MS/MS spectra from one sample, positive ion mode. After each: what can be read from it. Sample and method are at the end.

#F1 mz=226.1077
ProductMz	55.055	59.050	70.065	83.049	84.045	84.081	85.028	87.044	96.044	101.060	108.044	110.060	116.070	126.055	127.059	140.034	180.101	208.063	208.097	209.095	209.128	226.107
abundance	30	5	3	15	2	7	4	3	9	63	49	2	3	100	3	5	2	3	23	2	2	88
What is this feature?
The ion is C11H16NO4+. tR 21 s.
Peaks: 55.055 = C4H7+; 59.050 = C3H7O+; 83.049 = C5H7O+; 84.081 = C5H10N+; 96.044 = C5H6NO+; 101.060 = C5H9O2+; 108.044 = C6H6NO+; 126.055 = C6H8NO2+; 140.034 = C6H6NO3+ loss of C5H10O; 208.097 = C11H14NO3+ loss of H2O; 226.107 = C11H16NO4+ precursor

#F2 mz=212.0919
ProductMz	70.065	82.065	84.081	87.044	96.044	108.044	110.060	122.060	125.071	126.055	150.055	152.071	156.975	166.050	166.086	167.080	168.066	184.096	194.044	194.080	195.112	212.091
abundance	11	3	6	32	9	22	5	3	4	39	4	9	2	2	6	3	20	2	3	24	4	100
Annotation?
Likely formula C10H13NO4 ([M+H]+, ion C10H14NO4+). tR 21 s.
Peaks: 70.065 = C4H8N+; 82.065 = C5H8N+; 84.081 = C5H10N+; 87.044 = C4H7O2+; 96.044 = C5H6NO+; 108.044 = C6H6NO+; 110.060 = C6H8NO+; 122.060 = C7H8NO+ loss of C3H6O3; 126.055 = C6H8NO2+ loss of C4H6O2; 150.055 = C8H8NO2+ loss of C2H6O2; 152.071 = C8H10NO2+ loss of C2H4O2; 166.050 = C8H8NO3+ loss of C2H6O; 166.086 = C9H12NO2+ loss of CH2O2; 168.066 = C8H10NO3+ loss of C2H4O; 184.096 = C9H14NO3+ loss of CO; 194.080 = C10H12NO3+ loss of H2O; 212.091 = C10H14NO4+ precursor
Structure candidates for C10H13NO4 [M+H]+, most likely first: 4-[2-formyl-5-(hydroxymethyl)pyrrol-1-yl]butanoic acid, O=Cc1ccc(CO)n1CCCC(=O)O: 0.14; something else: 0.86

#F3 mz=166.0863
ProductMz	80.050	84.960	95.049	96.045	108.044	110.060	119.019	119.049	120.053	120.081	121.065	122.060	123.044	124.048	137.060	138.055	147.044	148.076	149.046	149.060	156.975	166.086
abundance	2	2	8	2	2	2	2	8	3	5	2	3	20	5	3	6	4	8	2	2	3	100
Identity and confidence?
The ion is C9H12NO2+. tR 20 s.
Peaks: 80.050 = C5H6N+ loss of C4H6O2; 95.049 = C6H7O+ loss of C3H5NO; 96.045 = C5H6NO+ loss of C4H6O; 108.044 = C6H6NO+ loss of C3H6O; 110.060 = C6H8NO+ loss of C3H4O; 119.049 = C8H7O+ loss of CH5NO; 120.081 = C8H10N+ loss of CH2O2; 121.065 = C8H9O+ loss of CH3NO; 122.060 = C7H8NO+ loss of C2H4O; 123.044 = C7H7O2+ loss of C2H5N; 137.060 = C8H9O2+ loss of CH3N; 138.055 = C7H8NO2+ loss of C2H4; 148.076 = C9H10NO+ loss of H2O; 149.060 = C9H9O2+ loss of NH3; 166.086 = C9H12NO2+ precursor

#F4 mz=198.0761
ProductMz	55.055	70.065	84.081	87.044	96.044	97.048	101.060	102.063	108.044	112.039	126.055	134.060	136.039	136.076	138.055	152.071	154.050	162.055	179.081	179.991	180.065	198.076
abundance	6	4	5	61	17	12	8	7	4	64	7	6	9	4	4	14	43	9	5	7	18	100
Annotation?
The ion is C9H12NO4+. tR 21 s.
Peaks: 55.055 = C4H7+; 70.065 = C4H8N+; 84.081 = C5H10N+; 87.044 = C4H7O2+; 96.044 = C5H6NO+; 101.060 = C5H9O2+ loss of C4H3NO2; 108.044 = C6H6NO+ loss of C3H6O3; 112.039 = C5H6NO2+ loss of C4H6O2; 126.055 = C6H8NO2+ loss of C3H4O2; 134.060 = C8H8NO+ loss of CH2O2 + H2O; 136.039 = C7H6NO2+ loss of C2H6O2; 136.076 = C8H10NO+ loss of CH2O3; 138.055 = C7H8NO2+ loss of C2H4O2; 152.071 = C8H10NO2+ loss of CH2O2; 154.050 = C7H8NO3+ loss of C2H4O; 162.055 = C9H8NO2+ loss of 2 H2O; 180.065 = C9H10NO3+ loss of H2O; 198.076 = C9H12NO4+ precursor
Structure candidates for C9H11NO4 [M+H]+, most likely first: CC(O)C1C(=O)N2C(C(=O)O)=CCC12: 0.37; something else: 0.63

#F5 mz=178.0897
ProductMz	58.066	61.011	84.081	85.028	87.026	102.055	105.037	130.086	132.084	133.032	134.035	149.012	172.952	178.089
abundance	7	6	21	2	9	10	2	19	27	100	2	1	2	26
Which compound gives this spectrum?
The ion is C7H16NO2S+. Class: Carboxylic acids and derivatives. tR 22 s.
Peaks: 58.066 = C3H8N+; 61.011 = C2H5S+; 84.081 = C5H10N+ loss of C2H6O2S; 87.026 = C4H7S+ loss of C3H9NO2; 102.055 = C4H8NO2+ loss of C3H8S; 130.086 = C6H12NO2+ loss of CH4S; 132.084 = C6H14NS+ loss of CH2O2; 133.032 = C5H9O2S+ loss of C2H7N; 178.089 = C7H16NO2S+ precursor

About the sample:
Source: Mus musculus
MS platform: Q Exactive
Sample metadata: method: C18 reverse phase, positive mode, Q Exactive; extract: methanol-water (1:1); latitude and longitude as deposited: 42.06 N, 87.67 W; sleep: ad libitum; time: surgery; strain: C57BL/6N; treatment: BBS (control); material: stool
Title: ONR Primary - Stool
MassIVE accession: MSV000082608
